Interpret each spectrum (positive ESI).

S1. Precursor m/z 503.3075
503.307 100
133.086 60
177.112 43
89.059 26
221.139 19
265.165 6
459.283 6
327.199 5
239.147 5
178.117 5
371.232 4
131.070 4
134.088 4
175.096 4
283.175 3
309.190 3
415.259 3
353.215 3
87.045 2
Tentative: undecaethylene glycol (C22H46O12, [M+H]+), OCCOCCOCCOCCOCCOCCOCCOCCOCCOCCOCCO, or a close isomer. Class: Organic oxygen compounds / Organooxygen compounds. RT = 2.8 min.
Fragment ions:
m/z 87.045 C4H7O2+
m/z 89.059 C4H9O2+
m/z 131.070 C6H11O3+
m/z 133.086 C6H13O3+
m/z 175.096 C8H15O4+
m/z 177.112 C8H17O4+
m/z 221.139 C10H21O5+
m/z 239.147 C10H23O6+
m/z 265.165 C12H25O6+
m/z 283.175 C12H27O7+
m/z 327.199 C14H31O8+ (loss of C8H16O4)
m/z 459.283 C20H43O11+ (loss of C2H4O)
m/z 503.307 C22H47O12+ (precursor)

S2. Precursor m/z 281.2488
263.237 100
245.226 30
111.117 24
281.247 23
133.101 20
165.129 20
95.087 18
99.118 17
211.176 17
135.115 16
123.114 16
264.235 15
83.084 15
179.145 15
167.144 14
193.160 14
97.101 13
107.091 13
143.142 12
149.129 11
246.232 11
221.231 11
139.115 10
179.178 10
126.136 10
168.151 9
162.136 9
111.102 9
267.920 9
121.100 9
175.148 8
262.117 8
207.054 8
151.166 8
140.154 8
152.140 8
Composition C18H33O2+; not identified further. (p = 1.00). RT = 7.3 min.
Fragment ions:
m/z 83.084 C6H11+ (loss of C12H22O2)
m/z 95.087 C7H11+ (loss of C11H22O2)
m/z 97.101 C7H13+ (loss of C11H20O2)
m/z 99.118 C7H15+ (loss of C11H18O2)
m/z 111.117 C8H15+ (loss of C10H18O2)
m/z 121.100 C9H13+ (loss of C9H20O2)
m/z 133.101 C10H13+ (loss of C8H20O2)
m/z 143.142 C9H19O+ (loss of C9H14O)
m/z 165.129 C11H17O+ (loss of C7H16O)
m/z 167.144 C11H19O+ (loss of C7H14O)
m/z 179.145 C12H19O+ (loss of C6H14O)
m/z 179.178 C13H23+ (loss of C5H10O2)
m/z 193.160 C13H21O+ (loss of C5H12O)
m/z 245.226 C18H29+ (loss of 2 H2O)
m/z 263.237 C18H31O+ (loss of H2O)
m/z 281.247 C18H33O2+ (precursor)

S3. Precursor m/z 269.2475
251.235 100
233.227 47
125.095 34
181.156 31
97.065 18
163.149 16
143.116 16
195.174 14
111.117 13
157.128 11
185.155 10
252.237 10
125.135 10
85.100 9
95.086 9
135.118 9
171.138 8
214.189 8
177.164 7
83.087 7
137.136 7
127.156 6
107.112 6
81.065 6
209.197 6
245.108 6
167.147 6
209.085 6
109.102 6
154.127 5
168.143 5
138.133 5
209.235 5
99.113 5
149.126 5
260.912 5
Composition C17H33O2+; not identified further. (p = 0.99). RT = 7.4 min.
Fragment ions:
m/z 83.087 C6H11+ (loss of C11H22O2)
m/z 85.100 C6H13+ (loss of C11H20O2)
m/z 95.086 C7H11+ (loss of C10H22O2)
m/z 97.065 C6H9O+ (loss of C11H24O)
m/z 109.102 C8H13+ (loss of C9H20O2)
m/z 111.117 C8H15+ (loss of C9H18O2)
m/z 125.095 C8H13O+ (loss of C9H20O)
m/z 135.118 C10H15+ (loss of C7H18O2)
m/z 171.138 C10H19O2+ (loss of C7H14)
m/z 185.155 C11H21O2+ (loss of C6H12)
m/z 195.174 C13H23O+ (loss of C4H10O)
m/z 233.227 C17H29+ (loss of 2 H2O)
m/z 251.235 C17H31O+ (loss of H2O)

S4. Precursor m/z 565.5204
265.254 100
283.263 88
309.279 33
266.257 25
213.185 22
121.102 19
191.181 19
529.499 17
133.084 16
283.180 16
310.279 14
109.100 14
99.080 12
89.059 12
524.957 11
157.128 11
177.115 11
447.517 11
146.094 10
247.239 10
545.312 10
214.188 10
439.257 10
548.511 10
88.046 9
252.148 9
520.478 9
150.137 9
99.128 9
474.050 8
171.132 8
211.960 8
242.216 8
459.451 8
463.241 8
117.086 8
Composition C36H69O4+; not identified further. (p = 0.97). RT = 7.7 min.
Fragment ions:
m/z 99.080 C6H11O+
m/z 109.100 C8H13+
m/z 121.102 C9H13+
m/z 191.181 C14H23+
m/z 213.185 C13H25O2+
m/z 265.254 C18H33O+
m/z 283.263 C18H35O2+
m/z 309.279 C20H37O2+
m/z 459.451 C32H59O+ (loss of C4H10O3)
m/z 529.499 C36H65O2+ (loss of 2 H2O)

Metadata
Source: Homo sapiens
MS platform: maXis
Extract: ethanol-water 1:1
Material: facial skin swab
Method: C18 reverse phase, ESI positive, maXis
Clinical group: healthy
Data set: Shiseido skin samples
Accession: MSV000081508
